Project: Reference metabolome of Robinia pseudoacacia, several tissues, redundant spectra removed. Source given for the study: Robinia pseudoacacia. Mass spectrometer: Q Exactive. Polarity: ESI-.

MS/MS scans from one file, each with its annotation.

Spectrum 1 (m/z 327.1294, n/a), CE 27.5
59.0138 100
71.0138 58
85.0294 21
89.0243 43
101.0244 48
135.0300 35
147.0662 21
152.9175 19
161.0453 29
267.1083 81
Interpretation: The ion is C12H23O10-.
Peaks:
- 267.1083 C10H19O8- (loss of C2H4O2)
- 161.0453 C6H9O5-
- 147.0662 C6H11O4-
- 135.0300 C4H7O5-
- 101.0244 C4H5O3-
- 89.0243 C3H5O3-
- 85.0294 C4H5O2-
- 71.0138 C3H3O2-
- 59.0138 C2H3O2-

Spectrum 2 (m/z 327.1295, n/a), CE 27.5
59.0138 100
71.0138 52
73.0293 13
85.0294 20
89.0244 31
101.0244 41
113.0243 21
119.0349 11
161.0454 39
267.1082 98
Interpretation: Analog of maltitol (OCC(O)C(O)C(OC1OC(CO)C(O)C(O)C1O)C(O)CO); mass difference -15.9949, -O. (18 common, 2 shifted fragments) Ion C12H23O10-, neutral C12H24O10. The scaffold is a hypothesis.
Peaks:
- 161.0454 C6H9O5-
- 119.0349 C4H7O4-
- 113.0243 C5H5O3-
- 101.0244 C4H5O3-
- 89.0244 C3H5O3-
- 85.0294 C4H5O2-
- 73.0293 C3H5O2-
- 71.0138 C3H3O2-
- 59.0138 C2H3O2-

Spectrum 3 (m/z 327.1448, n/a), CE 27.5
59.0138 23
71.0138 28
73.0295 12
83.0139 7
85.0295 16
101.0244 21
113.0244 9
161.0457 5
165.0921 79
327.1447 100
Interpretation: Likely formula C16H24O7 ([M-H]-, ion C16H23O7-).
Peaks:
- 327.1447 C16H23O7- precursor
- 165.0921 C10H13O2-
- 161.0457 C6H9O5-
- 113.0244 C5H5O3-
- 101.0244 C4H5O3-
- 85.0295 C4H5O2-
- 83.0139 C4H3O2-
- 73.0295 C3H5O2-
- 71.0138 C3H3O2-
- 59.0138 C2H3O2-
Ranked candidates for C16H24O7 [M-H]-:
- Rhododendrin, CC(CCc1ccc(O)cc1)OC1OC(CO)C(O)C(O)C1O (0.48)
- none of these (0.52)

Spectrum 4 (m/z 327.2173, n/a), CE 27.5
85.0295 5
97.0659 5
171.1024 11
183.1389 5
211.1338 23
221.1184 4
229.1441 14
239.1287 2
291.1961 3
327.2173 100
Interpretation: [M-H]- of FA 18:2;O3, C18H32O5; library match, given at the level the spectrum supports. Only the carbons, unsaturation and extra oxygens of the chain are known.
Peaks:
- 327.2173 C18H31O5- precursor
- 291.1961 C18H27O3- (loss of 2 H2O)
- 239.1287 C13H19O4- (loss of C5H12O)
- 229.1441 C12H21O4- (loss of C6H10O)
- 211.1338 C12H19O3-
- 183.1389 C11H19O2-
- 171.1024 C9H15O3-
- 97.0659 C6H9O-
- 85.0295 C4H5O2-

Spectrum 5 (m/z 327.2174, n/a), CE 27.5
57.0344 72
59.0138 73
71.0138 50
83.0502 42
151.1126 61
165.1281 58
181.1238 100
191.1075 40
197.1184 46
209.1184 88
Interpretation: The ion is C18H31O5-.
Peaks:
- 209.1184 C12H17O3-
- 197.1184 C11H17O3-
- 181.1238 C11H17O2-
- 165.1281 C11H17O-
- 151.1126 C10H15O-
- 83.0502 C5H7O-
- 71.0138 C3H3O2-
- 59.0138 C2H3O2-
- 57.0344 C3H5O-

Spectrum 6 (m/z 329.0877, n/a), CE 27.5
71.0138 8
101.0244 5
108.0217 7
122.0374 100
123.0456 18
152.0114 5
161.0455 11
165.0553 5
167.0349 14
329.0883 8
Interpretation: Likely formula C14H18O9 ([M-H]-, ion C14H17O9-).
Peaks:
- 329.0883 C14H17O9- precursor
- 167.0349 C8H7O4-
- 165.0553 C9H9O3-
- 161.0455 C6H9O5-
- 123.0456 C7H7O2-
- 122.0374 C7H6O2-•
- 101.0244 C4H5O3-
- 71.0138 C3H3O2-

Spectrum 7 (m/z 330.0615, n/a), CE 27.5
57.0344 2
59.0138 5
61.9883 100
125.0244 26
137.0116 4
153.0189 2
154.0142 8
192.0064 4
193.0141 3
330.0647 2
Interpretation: The ion is C16H12NO7-.
Peaks:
- 330.0647 C16H12NO7- precursor
- 154.0142 C6H4NO4-
- 125.0244 C6H5O3-
- 59.0138 C2H3O2-

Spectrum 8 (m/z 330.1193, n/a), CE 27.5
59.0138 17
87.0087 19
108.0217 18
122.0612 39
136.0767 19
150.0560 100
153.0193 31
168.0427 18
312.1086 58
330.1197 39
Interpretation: Likely formula C14H21NO8 ([M-H]-, ion C14H20NO8-).
Peaks:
- 330.1197 C14H20NO8- precursor
- 312.1086 C14H18NO7- (loss of H2O)
- 168.0427 C8H8O4-•
- 153.0193 C7H5O4-
- 150.0560 C8H8NO2-
- 136.0767 C8H10NO-
- 122.0612 C7H8NO-
- 108.0217 C6H4O2-•
- 87.0087 C3H3O3-
- 59.0138 C2H3O2-
Ranked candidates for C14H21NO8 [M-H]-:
- Pyridoxine + O-Hex, Cc1ncc(COC2OC(CO)C(O)C(O)C2O)c(CO)c1O (0.26)
- Cc1ncc(COC2(CO)OC(CO)C(O)C2O)c(CO)c1O (0.12)
- Cc1ncc(COCC2OC(O)C(O)C(O)C2O)c(CO)c1O (0.07)
- none of these (0.55)

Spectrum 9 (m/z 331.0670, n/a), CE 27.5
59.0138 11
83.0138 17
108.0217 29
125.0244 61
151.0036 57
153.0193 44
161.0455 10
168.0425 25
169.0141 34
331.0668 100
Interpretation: Likely formula C13H16O10 ([M-H]-, ion C13H15O10-).
Peaks:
- 331.0668 C13H15O10- precursor
- 169.0141 C7H5O5-
- 168.0425 C8H8O4-•
- 161.0455 C6H9O5-
- 153.0193 C7H5O4-
- 125.0244 C6H5O3-
- 108.0217 C6H4O2-•
- 83.0138 C4H3O2-
- 59.0138 C2H3O2-

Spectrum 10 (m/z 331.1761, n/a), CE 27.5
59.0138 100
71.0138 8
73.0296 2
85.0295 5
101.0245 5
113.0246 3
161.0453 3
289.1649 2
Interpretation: Likely formula C16H28O7 ([M-H]-, ion C16H27O7-).
Peaks:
- 101.0245 C4H5O3-
- 85.0295 C4H5O2-
- 71.0138 C3H3O2-
- 59.0138 C2H3O2-

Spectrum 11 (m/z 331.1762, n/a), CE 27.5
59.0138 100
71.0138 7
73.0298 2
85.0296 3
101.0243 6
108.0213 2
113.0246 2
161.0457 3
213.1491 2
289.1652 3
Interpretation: Likely formula C16H28O7 ([M-H]-, ion C16H27O7-).
Peaks:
- 101.0243 C4H5O3-
- 71.0138 C3H3O2-
- 59.0138 C2H3O2-

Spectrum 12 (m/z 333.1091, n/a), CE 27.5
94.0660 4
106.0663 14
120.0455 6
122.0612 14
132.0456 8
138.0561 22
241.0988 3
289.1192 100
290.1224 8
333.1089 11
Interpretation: Likely formula C16H18N2O6 ([M-H]-, ion C16H17N2O6-).
Peaks:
- 333.1089 C16H17N2O6- precursor
- 289.1192 C15H17N2O4- (loss of CO2)
- 138.0561 C7H8NO2-
- 132.0456 C8H6NO-
- 122.0612 C7H8NO-
- 120.0455 C7H6NO-
- 106.0663 C7H8N-
- 94.0660 C6H8N-

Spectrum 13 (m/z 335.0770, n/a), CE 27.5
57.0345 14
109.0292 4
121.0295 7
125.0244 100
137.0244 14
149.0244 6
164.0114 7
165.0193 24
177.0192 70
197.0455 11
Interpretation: Likely formula C16H16O8 ([M-H]-, ion C16H15O8-).
Peaks:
- 197.0455 C9H9O5-
- 177.0192 C9H5O4-
- 165.0193 C8H5O4-
- 149.0244 C8H5O3-
- 137.0244 C7H5O3-
- 125.0244 C6H5O3-
- 121.0295 C7H5O2-
- 109.0292 C6H5O2-
- 57.0345 C3H5O-

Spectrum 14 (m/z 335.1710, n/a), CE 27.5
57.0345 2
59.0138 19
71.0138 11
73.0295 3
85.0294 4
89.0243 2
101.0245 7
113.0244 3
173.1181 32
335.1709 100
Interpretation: Likely formula C15H28O8 ([M-H]-, ion C15H27O8-).
Peaks:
- 335.1709 C15H27O8- precursor
- 173.1181 C9H17O3-
- 113.0244 C5H5O3-
- 101.0245 C4H5O3-
- 89.0243 C3H5O3-
- 85.0294 C4H5O2-
- 73.0295 C3H5O2-
- 71.0138 C3H3O2-
- 59.0138 C2H3O2-
- 57.0345 C3H5O-
Ranked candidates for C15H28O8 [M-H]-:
- O=C(O)CCCCCCCCOC1OC(CO)C(O)C(O)C1O (in silico) (0.16)
- none of these (0.84)

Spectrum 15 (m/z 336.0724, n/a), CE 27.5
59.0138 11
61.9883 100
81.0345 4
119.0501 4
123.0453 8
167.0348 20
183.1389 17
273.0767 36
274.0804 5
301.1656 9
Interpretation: Best ion formula, uncertain: C15H14NO8-.
Peaks:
- 167.0348 C8H7O4-
- 123.0453 C7H7O2-
- 81.0345 C5H5O-
- 59.0138 C2H3O2-

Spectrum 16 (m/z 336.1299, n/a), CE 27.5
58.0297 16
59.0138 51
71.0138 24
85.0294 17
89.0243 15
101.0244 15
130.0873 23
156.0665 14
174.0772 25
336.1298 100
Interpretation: Likely formula C13H23NO9 ([M-H]-, ion C13H22NO9-).
Peaks:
- 336.1298 C13H22NO9- precursor
- 174.0772 C7H12NO4-
- 156.0665 C7H10NO3-
- 130.0873 C6H12NO2-
- 101.0244 C4H5O3-
- 89.0243 C3H5O3-
- 85.0294 C4H5O2-
- 71.0138 C3H3O2-
- 59.0138 C2H3O2-
- 58.0297 C2H4NO-

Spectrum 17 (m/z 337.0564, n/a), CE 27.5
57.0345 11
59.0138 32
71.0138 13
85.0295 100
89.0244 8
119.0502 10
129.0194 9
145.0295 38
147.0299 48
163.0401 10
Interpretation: Likely formula C15H14O9 ([M-H]-, ion C15H13O9-).
Peaks:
- 163.0401 C9H7O3-
- 147.0299 C5H7O5-
- 145.0295 C9H5O2-
- 129.0194 C5H5O4-
- 119.0502 C8H7O-
- 89.0244 C3H5O3-
- 85.0295 C4H5O2-
- 71.0138 C3H3O2-
- 59.0138 C2H3O2-
- 57.0345 C3H5O-
Ranked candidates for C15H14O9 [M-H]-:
- O=C(C=Cc1ccc(O)cc1)OC(C(=O)O)C1OC(=O)C(O)C1O (in silico) (0.07)
- O=C(O)CC(C(=O)O)C(OC(=O)C=Cc1ccc(O)cc1)C(=O)O (0.04)
- O=C(O)CC(CC(=O)O)(OC(=O)C=Cc1ccc(O)cc1)C(=O)O (in silico) (0.04)
- none of these (0.85)

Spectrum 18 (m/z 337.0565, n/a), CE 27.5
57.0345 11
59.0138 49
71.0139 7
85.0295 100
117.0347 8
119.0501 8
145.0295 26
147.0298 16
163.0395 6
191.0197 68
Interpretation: The ion is C15H13O9-.
Peaks:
- 191.0197 C6H7O7-
- 163.0395 C9H7O3-
- 147.0298 C5H7O5-
- 145.0295 C9H5O2-
- 119.0501 C8H7O-
- 117.0347 C8H5O-
- 85.0295 C4H5O2-
- 71.0139 C3H3O2-
- 59.0138 C2H3O2-
- 57.0345 C3H5O-

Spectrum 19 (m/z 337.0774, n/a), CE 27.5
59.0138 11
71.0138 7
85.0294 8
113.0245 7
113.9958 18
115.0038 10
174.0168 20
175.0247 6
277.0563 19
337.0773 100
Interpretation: Neutral formula C12H18O11 ([M-H]-); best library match ascorbyl glucoside, SMILES O=C1OC(C(O)CO)C(O)=C1OC1OC(CO)C(O)C(O)C1O. Regioisomers cannot be ruled out by MS2.
Peaks:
- 337.0773 C12H17O11- precursor
- 277.0563 C10H13O9- (loss of C2H4O2)
- 174.0168 C6H6O6-•
- 115.0038 C4H3O4-
- 113.9958 C4H2O4-•
- 113.0245 C5H5O3-
- 85.0294 C4H5O2-
- 71.0138 C3H3O2-
- 59.0138 C2H3O2-

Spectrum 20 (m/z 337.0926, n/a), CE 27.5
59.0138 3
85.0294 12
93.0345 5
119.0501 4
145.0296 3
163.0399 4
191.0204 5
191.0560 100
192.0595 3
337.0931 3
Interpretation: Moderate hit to 1,3,4-trihydroxy-5-[(E)-3-(4-hydroxyphenyl)prop-2-enoyl]oxycyclohexane-1-carboxylic acid, O=C(C=Cc1ccc(O)cc1)OC1CC(O)(C(=O)O)CC(O)C1O; C16H18O8 as [M-H]-. The formula is firmer than the structure.
Peaks:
- 337.0931 C16H17O8- precursor
- 191.0560 C7H11O6-
- 163.0399 C9H7O3-
- 93.0345 C6H5O-

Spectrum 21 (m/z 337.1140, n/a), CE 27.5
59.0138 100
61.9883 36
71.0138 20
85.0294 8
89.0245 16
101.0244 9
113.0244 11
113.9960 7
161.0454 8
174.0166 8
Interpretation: The ion is C13H21O10-.
Peaks:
- 161.0454 C6H9O5-
- 113.0244 C5H5O3-
- 101.0244 C4H5O3-
- 89.0245 C3H5O3-
- 85.0294 C4H5O2-
- 71.0138 C3H3O2-
- 59.0138 C2H3O2-

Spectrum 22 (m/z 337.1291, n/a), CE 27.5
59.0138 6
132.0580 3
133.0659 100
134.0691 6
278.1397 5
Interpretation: Likely formula C17H22O7 ([M-H]-, ion C17H21O7-).
Peaks:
- 133.0659 C9H9O-
- 59.0138 C2H3O2-
Ranked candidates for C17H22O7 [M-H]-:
- C=CCc1ccc(OC2OC(COC(C)=O)C(O)C(O)C2O)cc1 (0.39)
- none of these (0.61)

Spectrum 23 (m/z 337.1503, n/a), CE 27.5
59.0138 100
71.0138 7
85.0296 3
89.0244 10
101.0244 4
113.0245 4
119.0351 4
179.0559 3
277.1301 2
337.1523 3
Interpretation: The ion is C14H25O9-.
Peaks:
- 337.1523 C14H25O9- precursor
- 119.0351 C4H7O4-
- 101.0244 C4H5O3-
- 89.0244 C3H5O3-
- 71.0138 C3H3O2-
- 59.0138 C2H3O2-

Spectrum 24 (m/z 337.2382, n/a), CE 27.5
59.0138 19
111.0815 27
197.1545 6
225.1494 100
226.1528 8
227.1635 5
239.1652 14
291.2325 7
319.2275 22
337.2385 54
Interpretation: The ion is C20H33O4-.
Peaks:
- 337.2385 C20H33O4- precursor
- 319.2275 C20H31O3- (loss of H2O)
- 291.2325 C19H31O2- (loss of CH2O2)
- 239.1652 C14H23O3- (loss of C6H10O)
- 225.1494 C13H21O3-
- 197.1545 C12H21O2-
- 111.0815 C7H11O-
- 59.0138 C2H3O2-

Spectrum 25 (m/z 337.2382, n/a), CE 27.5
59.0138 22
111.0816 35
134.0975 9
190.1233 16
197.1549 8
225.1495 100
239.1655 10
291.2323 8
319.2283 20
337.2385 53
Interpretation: The ion is C20H33O4-.
Peaks:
- 337.2385 C20H33O4- precursor
- 319.2283 C20H31O3- (loss of H2O)
- 239.1655 C14H23O3- (loss of C6H10O)
- 225.1495 C13H21O3-
- 197.1549 C12H21O2-
- 111.0816 C7H11O-
- 59.0138 C2H3O2-

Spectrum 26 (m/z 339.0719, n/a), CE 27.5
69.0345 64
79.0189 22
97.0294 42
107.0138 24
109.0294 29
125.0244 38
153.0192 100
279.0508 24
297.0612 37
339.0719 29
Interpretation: The ion is C15H15O9-.
Peaks:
- 339.0719 C15H15O9- precursor
- 297.0612 C13H13O8- (loss of C2H2O)
- 279.0508 C13H11O7- (loss of C2H4O2)
- 153.0192 C7H5O4-
- 125.0244 C6H5O3-
- 109.0294 C6H5O2-
- 97.0294 C5H5O2-
- 79.0189 C5H3O-
- 69.0345 C4H5O-

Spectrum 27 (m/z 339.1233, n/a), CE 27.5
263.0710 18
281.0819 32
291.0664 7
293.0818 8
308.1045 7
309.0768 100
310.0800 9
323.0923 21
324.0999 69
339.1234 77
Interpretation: Likely formula C20H20O5 ([M-H]-, ion C20H19O5-).
Peaks:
- 339.1234 C20H19O5- precursor
- 324.0999 C19H16O5-•
- 323.0923 C19H15O5- (loss of CH4)
- 309.0768 C18H13O5- (loss of C2H6)
- 293.0818 C18H13O4- (loss of C2H6O)
- 291.0664 C18H11O4- (loss of C2H8O)
- 281.0819 C17H13O4- (loss of C3H6O)
- 263.0710 C17H11O3- (loss of C3H8O2)

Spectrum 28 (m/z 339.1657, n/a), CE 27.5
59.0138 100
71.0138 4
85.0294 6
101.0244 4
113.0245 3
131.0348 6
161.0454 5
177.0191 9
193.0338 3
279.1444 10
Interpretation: Likely formula C12H24O7 ([M+CH3COO]-, ion C14H27O9-).
Peaks:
- 279.1444 C12H23O7- (loss of C2H4O2)
- 177.0191 C9H5O4-
- 161.0454 C6H9O5-
- 131.0348 C5H7O4-
- 101.0244 C4H5O3-
- 85.0294 C4H5O2-
- 59.0138 C2H3O2-

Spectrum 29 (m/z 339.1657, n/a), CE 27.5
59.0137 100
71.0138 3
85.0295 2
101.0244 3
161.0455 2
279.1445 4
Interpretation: The ion is C14H27O9-.
Peaks:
- 279.1445 C12H23O7- (loss of C2H4O2)
- 59.0137 C2H3O2-

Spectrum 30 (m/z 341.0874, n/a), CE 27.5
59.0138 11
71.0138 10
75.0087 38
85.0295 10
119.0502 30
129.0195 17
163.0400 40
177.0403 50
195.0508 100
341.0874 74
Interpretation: The ion is C15H17O9-.
Peaks:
- 341.0874 C15H17O9- precursor
- 195.0508 C6H11O7-
- 177.0403 C6H9O6-
- 163.0400 C9H7O3-
- 129.0195 C5H5O4-
- 119.0502 C8H7O-
- 85.0295 C4H5O2-
- 75.0087 C2H3O3-
- 71.0138 C3H3O2-
- 59.0138 C2H3O2-
